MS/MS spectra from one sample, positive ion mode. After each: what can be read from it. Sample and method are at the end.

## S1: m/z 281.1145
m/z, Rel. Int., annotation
70.066, 6, C4H8N+
72.082, 7, C4H10N+
83.050, 4, C5H7O+
84.082, 5, C5H10N+
86.098, 4, C5H12N+
95.050, 5, C6H7O+
97.029, 4, C5H5O2+
110.061, 4, C6H8NO+
120.082, 61, C8H10N+
124.077, 4, C7H10NO+
126.056, 4, C6H8NO2+
127.040, 5, C6H7O3+
134.097, 8, C9H12N+
136.076, 6, C8H10NO+
150.092, 5, C9H12NO+
152.072, 5, C8H10NO2+
195.077, 4, C9H11N2O3+ (loss of C4H6O2)
217.099, 6, C12H13N2O2+ (loss of CH2O2 + H2O)
218.082, 5, C12H12NO3+ (loss of CH5NO2)
235.109, 7, C12H15N2O3+ (loss of CH2O2)
237.125, 5, C12H17N2O3+ (loss of CO2)
245.094, 7, C13H13N2O3+ (loss of 2 H2O)
263.104, 22, C13H15N2O4+ (loss of H2O)
263.139, 8, 
264.088, 8, C13H14NO5+ (loss of NH3)
264.126, 7, 
264.160, 4, 
281.116, 100, C13H17N2O5+ precursor
Ion C13H17N2O5+, likely [M+H]+ of C13H16N2O5; structure open. (p = 0.96). Retention time: 121 s.

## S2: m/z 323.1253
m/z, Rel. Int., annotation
59.062, 3, C2H7N2+
60.046, 4, C2H6NO+
69.035, 4, C4H5O+
70.066, 7, C4H8N+
74.061, 4, C3H8NO+
82.066, 4, C5H8N+
83.050, 4, C5H7O+
84.045, 7, C4H6NO+
84.082, 5, C5H10N+
85.029, 6, C4H5O2+
87.045, 4, C4H7O2+
99.045, 4, C5H7O2+
101.061, 4, C5H9O2+
102.056, 4, C4H8NO2+
116.072, 5, C5H10NO2+
124.076, 5, C7H10NO+
130.087, 4, C6H12NO2+
135.045, 4, C8H7O2+
136.076, 4, C8H10NO+
193.044, 5, 
261.125, 4, C14H17N2O3+ (loss of CH2O3)
277.120, 9, C14H17N2O4+ (loss of CH2O2)
287.103, 9, C15H15N2O4+ (loss of 2 H2O)
305.080, 5, 
305.115, 21, C15H17N2O5+ (loss of H2O)
305.151, 6, 
306.102, 5, 
323.126, 100, C15H19N2O6+ precursor
Ion formula probably C15H19N2O6+. (p = 0.85). Retention time: 124 s.

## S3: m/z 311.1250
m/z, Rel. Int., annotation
70.066, 9, C4H8N+
84.045, 7, C4H6NO+
84.082, 8, C5H10N+
86.097, 44, C5H12N+
99.045, 4, C5H7O2+
110.061, 5, C6H8NO+
111.045, 6, C6H7O2+
120.082, 8, C8H10N+
122.061, 5, C7H8NO+
123.080, 4, 
124.077, 4, C7H10NO+
136.076, 15, C8H10NO+
139.087, 6, C7H11N2O+
152.072, 6, C8H10NO2+
165.055, 6, C9H9O3+
178.086, 4, C10H12NO2+
180.089, 8, 
182.082, 5, C9H12NO3+
213.125, 6, C10H17N2O3+ (loss of C4H2O3)
247.109, 8, C13H15N2O3+ (loss of CH2O2 + H2O)
249.125, 4, C13H17N2O3+ (loss of CH2O3)
265.120, 5, C13H17N2O4+ (loss of CH2O2)
267.136, 5, C13H19N2O4+ (loss of CO2)
275.104, 14, C14H15N2O4+ (loss of 2 H2O)
293.115, 38, C14H17N2O5+ (loss of H2O)
293.152, 10, 
294.100, 8, C14H16NO6+ (loss of NH3)
311.126, 100, C14H19N2O6+ precursor
Ion C14H19N2O6+, likely [M+H]+ of C14H18N2O6; structure open. (p = 0.95). Retention time: 125 s.

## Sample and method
Listed for the study as a whole: Synechococcus, environmental samples
Acquired on: Q Exactive
Method: Pos mode, MS2
Title: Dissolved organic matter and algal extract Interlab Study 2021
